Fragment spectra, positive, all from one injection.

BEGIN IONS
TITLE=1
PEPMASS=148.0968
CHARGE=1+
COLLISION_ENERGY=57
56.050 100 C3H6N+ (loss of C3H8O3)
58.065 89 C3H8N+ (loss of C3H6O3)
74.024 42 C2H4NO2+ (loss of C4H10O)
74.060 45 C3H8NO+ (loss of C3H6O2)
102.055 74 C4H8NO2+ (loss of C2H6O)
102.091 66 C5H12NO+ (loss of CH2O2)
END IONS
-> Composition C6H14NO3+; not identified further. Class: Carboxylic acids and derivatives. (p = 1.00). It comes off at 7.2 min.

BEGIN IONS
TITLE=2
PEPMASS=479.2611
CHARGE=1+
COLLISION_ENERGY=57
70.065 30 C4H8N+
71.061 14 C3H7N2+
91.054 29 C7H7+
107.049 3 C7H7O+
115.087 7 C5H11N2O+
116.071 5 C5H10NO2+
119.049 5 C8H7O+
133.097 2 C5H13N2O2+
136.076 38 C8H10NO+
172.108 10 C7H14N3O2+
203.150 4 C8H19N4O2+
409.207 5 C19H29N4O6+ (loss of C3H6N2)
448.217 2
479.261 100 C22H35N6O6+ (precursor)
END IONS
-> C22H35N6O6+; most likely C22H34N6O6 as [M+H]+. No structure assigned. (p = 0.98). It comes off at 7.2 min.

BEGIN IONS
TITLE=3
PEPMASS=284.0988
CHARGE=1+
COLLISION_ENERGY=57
110.035 7 C4H4N3O+
135.030 8 C5H3N4O+
152.057 100 C5H6N5O+
153.041 15 C5H5N4O2+
END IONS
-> C10H14N5O5+; most likely C10H13N5O5 as [M+H]+. No structure assigned. Class: Purine nucleosides. (p = 1.00). It comes off at 7.2 min.
Structure candidates for C10H13N5O5 [M+H]+, most likely first: Guanosine, Nc1nc2c(ncn2C2OC(CO)C(O)C2O)c(=O)[nH]1 0.43; something else 0.57

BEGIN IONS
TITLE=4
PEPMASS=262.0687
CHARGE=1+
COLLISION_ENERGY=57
85.028 36 C4H5O2+
150.137 14
178.977 13
262.070 100 C8H17KNO6+ (precursor)
END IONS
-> C8H17KNO6+; most likely C8H17NO6 as [M+K]+. No structure assigned. Class: Organooxygen compounds. This ion alone may not settle the call. (p = 0.93). It comes off at 7.3 min.

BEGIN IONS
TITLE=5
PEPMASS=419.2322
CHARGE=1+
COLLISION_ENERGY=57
55.054 11 C4H7+
56.050 15 C3H6N+
57.057 4
61.011 20 C2H5S+
72.081 65 C4H10N+
84.081 32 C5H10N+
104.053 13 C4H10NS+
129.102 10 C6H13N2O+
130.087 12 C6H12NO2+
146.063 5 C6H12NOS+
147.113 18 C6H15N2O2+
149.023 4 C8H5O3+
246.181 9 C11H24N3O3+
419.232 100 C18H35N4O5S+ (precursor)
END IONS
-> C18H35N4O5S+; most likely C18H34N4O5S as [M+H]+. No structure assigned. Class: Polypeptides. (p = 0.98). It comes off at 7.3 min.
Structure candidates for C18H34N4O5S [M+H]+, most likely first: CSCCC(NC(C)=O)C(=O)NC(C(=O)NC(CCCCN)C(=O)O)C(C)C (in silico) 0.22; something else 0.78

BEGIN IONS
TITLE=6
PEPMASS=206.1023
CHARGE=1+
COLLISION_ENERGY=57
55.018 9 C3H3O+
56.050 12 C3H6N+
60.045 41 C2H6NO+
83.049 8 C5H7O+
84.045 15 C4H6NO+
110.060 22 C6H8NO+ (loss of C2H8O4)
111.044 17 C6H7O2+ (loss of C2H9NO3)
114.055 18 C5H8NO2+ (loss of C3H8O3)
128.070 15 C6H10NO2+ (loss of C2H6O3)
129.054 12 C6H9O3+ (loss of C2H7NO2)
146.081 19 C6H12NO3+ (loss of C2H4O2)
164.092 14 C6H14NO4+ (loss of C2H2O)
188.092 24 C8H14NO4+ (loss of H2O)
206.102 100 C8H16NO5+ (precursor)
END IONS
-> Composition C8H16NO5+; not identified further. (p = 1.00). It comes off at 7.3 min.

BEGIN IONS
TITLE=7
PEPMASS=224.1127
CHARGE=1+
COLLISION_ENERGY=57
56.050 15 C3H6N+
60.045 47 C2H6NO+
69.034 11 C4H5O+
110.060 16 C6H8NO+
111.044 18 C6H7O2+
114.055 12 C5H8NO2+
128.071 10 C6H10NO2+ (loss of C2H8O4)
129.055 14 C6H9O3+ (loss of C2H9NO3)
146.081 16 C6H12NO3+ (loss of C2H6O3)
164.092 17 C6H14NO4+ (loss of C2H4O2)
182.102 15 C6H16NO5+ (loss of C2H2O)
188.092 24 C8H14NO4+ (loss of 2 H2O)
206.102 100 C8H16NO5+ (loss of H2O)
224.113 54 C8H18NO6+ (precursor)
END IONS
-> C8H18NO6+; most likely C8H17NO6 as [M+H]+. No structure assigned. Class: Organooxygen compounds. (p = 1.00). It comes off at 7.3 min.
Structure candidates for C8H17NO6 [M+H]+, most likely first: N-(1,3,4,5,6-pentahydroxyhexan-2-yl)acetamide, CC(=O)NC(CO)C(O)C(O)C(O)CO 0.45; N-[(2S,3R,4R,5R)-2,3,4,5,6-pentahydroxyhexyl]acetamide, CC(=O)NCC(O)C(O)C(O)C(O)CO 0.10; CC(=O)NC(CO)C(O)C(CO)OCO 0.04; something else 0.41

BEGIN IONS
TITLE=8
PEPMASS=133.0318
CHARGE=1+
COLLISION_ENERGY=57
53.039 7 C4H5+ (loss of CH4O2S)
57.034 6 C3H5O+ (loss of C2H4OS)
58.995 11 C2H3S+ (loss of C3H6O2)
61.011 81 C2H5S+ (loss of C3H4O2)
72.003 10
74.990 4 C2H3OS+ (loss of C3H6O)
75.026 5 C3H7S+ (loss of C2H2O2)
77.006 3
85.011 8 C4H5S+ (loss of CH4O2)
85.028 12 C4H5O2+ (loss of CH4S)
87.026 100 C4H7S+ (loss of CH2O2)
105.000 7 C3H5O2S+ (loss of C2H4)
105.037 5 C4H9OS+ (loss of CO)
133.032 34 C5H9O2S+ (precursor)
END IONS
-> Composition C5H9O2S+; not identified further. Class: Lactones. (p = 1.00). It comes off at 7.4 min.

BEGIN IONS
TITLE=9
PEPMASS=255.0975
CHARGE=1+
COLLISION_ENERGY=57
55.018 3 C3H3O+
57.034 4 C3H5O+
71.013 3 C3H3O2+
78.034 5 C5H4N+
80.049 10 C5H6N+
96.044 4 C5H6NO+
106.029 5 C6H4NO+
123.055 100 C6H7N2O+
133.050 4
END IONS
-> [M]+, C11H15N2O5, NC(=O)c1ccc[n+](C2OC(CO)C(O)C2O)c1, Nicotinamide riboside [level 2]. Belongs to Organic oxygen compounds / Organooxygen compounds. It comes off at 7.4 min.

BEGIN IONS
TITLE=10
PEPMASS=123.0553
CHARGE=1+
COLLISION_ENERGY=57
53.039 4 C4H5+ (loss of C2H2N2O)
72.910 2
78.034 11 C5H4N+ (loss of CH3NO)
80.049 43 C5H6N+ (loss of HNCO)
96.044 16 C5H6NO+ (loss of HCN)
106.029 13 C6H4NO+ (loss of NH3)
111.055 3
123.055 100 C6H7N2O+ (precursor)
END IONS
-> Composition C6H7N2O+; not identified further. Class: Pyridines and derivatives. (p = 1.00). It comes off at 7.4 min.

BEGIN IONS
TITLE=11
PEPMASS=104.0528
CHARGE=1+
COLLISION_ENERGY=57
56.050 27 C3H6N+ (loss of CH4S)
58.065 26 C3H8N+ (loss of CH2S)
60.081 23 C3H10N+ (loss of CS)
61.011 100 C2H5S+ (loss of C2H5N)
62.929 72
77.948 10
END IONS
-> Composition C4H10NS+; not identified further. Possibly formed in the source. (p = 1.00). It comes off at 7.4 min.

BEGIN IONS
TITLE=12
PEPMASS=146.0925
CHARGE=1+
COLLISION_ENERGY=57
60.081 47 C3H10N+ (loss of C2H2N2O2)
87.044 100 C4H7O2+ (loss of CH5N3)
END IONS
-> Composition C5H12N3O2+; not identified further. (p = 1.00). It comes off at 7.4 min.
Structure candidates for C5H11N3O2 [M+H]+, most likely first: 4-guanidinobutanoic acid, NC(N)=NCCCC(=O)O 0.26; something else 0.74

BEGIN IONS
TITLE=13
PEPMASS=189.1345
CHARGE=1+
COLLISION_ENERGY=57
60.056 30
70.065 100 C4H8N+
130.086 30 C6H12NO2+ (loss of CH5N3)
172.108 10 C7H14N3O2+ (loss of NH3)
189.135 49 C7H17N4O2+ (precursor)
END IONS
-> [M+H]+ of C7H16N4O2. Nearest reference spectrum Arginine methyl ester, COC(=O)C(N)CCCN=C(N)N; the fit is partial, so an isomer is as likely. It comes off at 7.7 min.

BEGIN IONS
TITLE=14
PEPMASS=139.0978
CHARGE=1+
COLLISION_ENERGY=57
54.034 15 C3H4N+ (loss of C3H7N3)
81.045 100 C4H5N2+ (loss of C2H6N2)
122.071 39 C6H8N3+ (loss of NH3)
139.098 45 C6H11N4+ (precursor)
END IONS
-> Composition C6H11N4+; not identified further. Class: Diazines. (p = 1.00). It comes off at 7.8 min.

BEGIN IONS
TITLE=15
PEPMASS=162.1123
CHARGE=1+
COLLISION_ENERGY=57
57.034 2 C3H5O+
58.065 3 C3H8N+
59.073 2
60.081 24 C3H10N+
85.028 11 C4H5O2+ (loss of C3H11NO)
102.091 10 C5H12NO+ (loss of C2H4O2)
103.039 30 C4H7O3+ (loss of C3H9N)
162.112 100 C7H16NO3+ (precursor)
END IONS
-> Composition C7H16NO3+; not identified further. Class: Organonitrogen compounds. (p = 1.00). It comes off at 7.8 min.

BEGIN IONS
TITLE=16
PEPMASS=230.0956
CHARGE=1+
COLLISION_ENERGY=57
60.081 35 C3H10N+
69.057 13
70.065 33 C4H8N+
71.069 18
127.032 100 C5H7N2S+
141.001 13 C6H5O2S+ (loss of C3H11N3)
143.089 23 C8H15S+ (loss of CHN3O2)
162.050 44
170.026 12 C7H8NO2S+ (loss of C2H8N2)
186.106 78 C8H16N3S+ (loss of CO2)
230.097 57 C9H16N3O2S+ (precursor)
END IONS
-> Composition C9H16N3O2S+; not identified further. Class: Carboxylic acids and derivatives. (p = 1.00). It comes off at 7.9 min.

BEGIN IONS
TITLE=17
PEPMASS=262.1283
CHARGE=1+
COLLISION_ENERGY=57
57.034 4 C3H5O+
60.081 12 C3H10N+
73.028 4 C3H5O2+
84.081 4
85.028 100 C4H5O2+
101.023 5 C4H5O3+
103.039 4 C4H7O3+
144.102 4 C7H14NO2+
203.055 5 C8H11O6+ (loss of C3H9N)
262.129 80 C11H20NO6+ (precursor)
END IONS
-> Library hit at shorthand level: CAR 4:1;O2 | C11H19NO6 | [M+H]+. Belongs to acylcarnitine. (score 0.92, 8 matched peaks). It comes off at 7.9 min.

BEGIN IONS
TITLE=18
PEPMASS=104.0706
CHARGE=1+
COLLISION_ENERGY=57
58.065 17 C3H8N+ (loss of CH2O2)
60.081 4 C3H10N+ (loss of CO2)
62.929 3
69.034 38 C4H5O+ (loss of H2O + NH3)
86.060 27 C4H8NO+ (loss of H2O)
87.044 100 C4H7O2+ (loss of NH3)
104.071 7 C4H10NO2+ (precursor)
END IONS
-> Composition C4H10NO2+; not identified further. (p = 1.00). It comes off at 7.9 min.

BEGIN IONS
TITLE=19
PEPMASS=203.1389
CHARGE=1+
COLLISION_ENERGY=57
73.889 18
80.112 16
86.096 82 C5H12N+
100.076 100 C5H10NO+
118.049 16 C4H8NO3+ (loss of C5H11N)
126.091 20 C7H12NO+ (loss of C2H7NO2)
142.013 19
142.852 16
175.964 18
203.140 94 C9H19N2O3+ (precursor)
END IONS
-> Composition C9H19N2O3+; not identified further. (p = 0.95). It comes off at 7.9 min.

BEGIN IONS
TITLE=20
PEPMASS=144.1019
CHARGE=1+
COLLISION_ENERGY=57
60.081 72 C3H10N+ (loss of C4H4O2)
87.044 100 C4H7O2+ (loss of C3H7N)
100.076 42 C5H10NO+ (loss of C2H4O)
140.057 25
END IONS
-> Composition C7H14NO2+; not identified further. (p = 0.98). It comes off at 7.9 min.

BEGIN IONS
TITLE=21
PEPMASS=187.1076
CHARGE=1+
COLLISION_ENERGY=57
70.065 100 C4H8N+
125.021 4
187.108 16 C8H15N2O3+ (precursor)
END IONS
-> Composition C8H15N2O3+; not identified further. Class: Carboxylic acids and derivatives. (p = 0.99). It comes off at 7.9 min.

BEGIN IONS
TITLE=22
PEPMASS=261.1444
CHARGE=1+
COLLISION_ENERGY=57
69.070 7 C5H9+
84.044 27 C4H6NO+
84.081 12 C5H10N+
86.096 100 C5H12N+
87.100 6
100.076 11 C5H10NO+
130.050 11 C5H8NO3+
132.102 17
147.077 13 C5H11N2O3+
148.060 15 C5H10NO4+
148.079 10
157.133 26
215.139 8 C10H19N2O3+ (loss of CH2O2)
261.143 34 C11H21N2O5+ (precursor)
END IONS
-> C11H20N2O5, [M+H]+: Leu-Glu or an isomer (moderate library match). NC(CC(C)C)C(=O)NC(CCC(=O)O)C(=O)O Alternative with the same formula: Isoleucylglutamate (CCC(C)C(N)C(=O)NC(CCC(=O)O)C(=O)O). Class: Organic acids and derivatives > Carboxylic acids and derivatives. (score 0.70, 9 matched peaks). It comes off at 8.0 min.

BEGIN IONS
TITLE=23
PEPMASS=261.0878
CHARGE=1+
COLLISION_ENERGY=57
56.050 2 C3H6N+
69.070 1 C5H9+
84.044 6 C4H6NO+
84.081 2 C5H10N+
86.096 17 C5H12N+
97.076 1 C5H9N2+
100.076 2 C5H10NO+
130.049 2 C5H8NO3+
132.102 4 C6H14NO2+
143.118 1 C7H15N2O+ (*CN1CCN(CCO)CC1)
147.076 1 C5H11N2O3+
148.060 2 C5H10NO4+
157.133 5 C8H17N2O+ (*CCN1CCN(CCO)CC1)
261.088 100 C8H18N2NaO4S+ (precursor)
END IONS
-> [M+Na]+ of C8H18N2O4S: 4-(2-Hydroxyethyl)-1-piperazineethanesulfonic acid, O=S(=O)(O)CCN1CCN(CCO)CC1. Class: Diazinanes. (p = 0.93). It comes off at 8.0 min.
Structure candidates for C8H18N2O4S [M+Na]+, most likely first: 4-(2-Hydroxyethyl)-1-piperazineethanesulfonic acid, O=S(=O)(O)CCN1CCN(CCO)CC1 0.93; something else 0.07

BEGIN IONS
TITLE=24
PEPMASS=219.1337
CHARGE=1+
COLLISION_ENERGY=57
55.054 4 C4H7+
69.070 11 C5H9+
72.081 21 C4H10N+
82.945 8
86.096 100 C5H12N+
219.134 7 C9H19N2O4+ (precursor)
END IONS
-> C9H19N2O4+; most likely C9H18N2O4 as [M+H]+. No structure assigned. Class: Carboxylic acids and derivatives. (p = 0.97). It comes off at 8.0 min.
Structure candidates for C9H18N2O4 [M+H]+, most likely first: isoleucylserine, CCC(C)C(N)C(=O)NC(CO)C(=O)O 0.26; Leu-Ser, CC(C)CC(N)C(=O)NC(CO)C(=O)O 0.06; something else 0.68

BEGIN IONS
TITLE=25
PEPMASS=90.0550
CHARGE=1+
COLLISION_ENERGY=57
57.044 4
60.045 5 C2H6NO+ (loss of CH2O)
61.029 15 C2H5O2+ (loss of CH3N)
72.044 49 C3H6NO+ (loss of H2O)
73.028 8 C3H5O2+ (loss of NH3)
90.055 100 C3H8NO2+ (precursor)
END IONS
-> Composition C3H8NO2+; not identified further. Possibly formed in the source. (p = 1.00). It comes off at 8.0 min.

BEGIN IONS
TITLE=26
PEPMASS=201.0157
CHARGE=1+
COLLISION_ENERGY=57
61.028 5 C2H5O2+
71.013 4 C3H3O2+
98.984 100 H4O4P+
103.039 46 C4H7O3+ (loss of H3PO4)
140.995 15 C2H6O5P+ (loss of C2H4O2)
201.015 4 C4H10O7P+ (precursor)
END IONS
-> C4H10O7P+; most likely C4H9O7P as [M+H]+. No structure assigned. (p = 0.99). It comes off at 8.0 min.
Structure candidates for C4H9O7P [M+H]+, most likely first: COC(=O)C(O)COP(=O)(O)O (in silico) 0.20; Erythrose 4-phosphate, O=CC(O)C(O)COP(=O)(O)O 0.08; something else 0.72

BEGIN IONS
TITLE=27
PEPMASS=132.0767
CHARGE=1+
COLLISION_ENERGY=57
87.055 5 C3H7N2O+ (loss of CH3NO)
90.055 100 C3H8NO2+ (loss of CH2N2)
132.077 59 C4H10N3O2+ (precursor)
END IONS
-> Composition C4H10N3O2+; not identified further. Class: Carboxylic acids and derivatives. (p = 1.00). It comes off at 8.1 min.

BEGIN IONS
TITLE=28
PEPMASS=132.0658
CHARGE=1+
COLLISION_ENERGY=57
86.060 4
87.055 5
90.055 100 C3H8NO2+ (loss of C2H2O)
END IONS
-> C5H10NO3+; most likely C5H9NO3 as [M+H]+. No structure assigned. Class: Carboxylic acids and derivatives. (p = 0.99). It comes off at 8.1 min.
Structure candidates for C5H9NO3 [M+H]+, most likely first: N-acetylalanine, CC(=O)NC(C)C(=O)O 0.28; something else 0.72

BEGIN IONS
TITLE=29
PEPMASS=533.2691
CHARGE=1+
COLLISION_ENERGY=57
70.065 11 C4H8N+
127.086 3 C6H11N2O+
155.082 2 C7H11N2O2+
195.074 7 C7H12N2NaO3+
222.124 1 C11H16N3O2+
262.152 15 C12H21N3NaO2+
272.135 2 C10H18N5O4+
290.147 2 C13H21N3NaO3+
308.158 14 C13H23N3NaO4+
359.207 2
405.210 8 C15H29N6O7+
488.249 9 C22H35N5NaO6+ (loss of CH3NO)
516.247 1
533.269 100 C23H38N6NaO7+ (precursor)
END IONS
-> C23H38N6NaO7+; most likely C23H38N6O7 as [M+Na]+. No structure assigned. Class: Polypeptides. (p = 0.99). It comes off at 8.1 min.

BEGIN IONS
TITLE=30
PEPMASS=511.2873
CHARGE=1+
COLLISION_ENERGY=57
70.065 100 C4H8N+
84.044 5 C4H6NO+
127.086 18 C6H11N2O+
130.050 5 C5H8NO3+
147.076 9 C5H11N2O3+
155.082 7 C7H11N2O2+
244.129 57 C10H18N3O4+
511.288 12 C23H39N6O7+ (precursor)
END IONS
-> Composition C23H39N6O7+; not identified further. Class: Polypeptides. (p = 0.99). It comes off at 8.1 min.

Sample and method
Organism: Homo sapiens
MS platform: Thermo Q Exactive HF hybrid Orbitrap
Study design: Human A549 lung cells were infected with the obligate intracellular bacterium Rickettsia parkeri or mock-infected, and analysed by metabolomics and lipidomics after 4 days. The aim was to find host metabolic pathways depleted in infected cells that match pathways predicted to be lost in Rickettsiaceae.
Strain: A549
Treatment: mock infection (DMEM only)
Material: A549 cells
Time: 4 days
Sample: genotype: Human
Dataset: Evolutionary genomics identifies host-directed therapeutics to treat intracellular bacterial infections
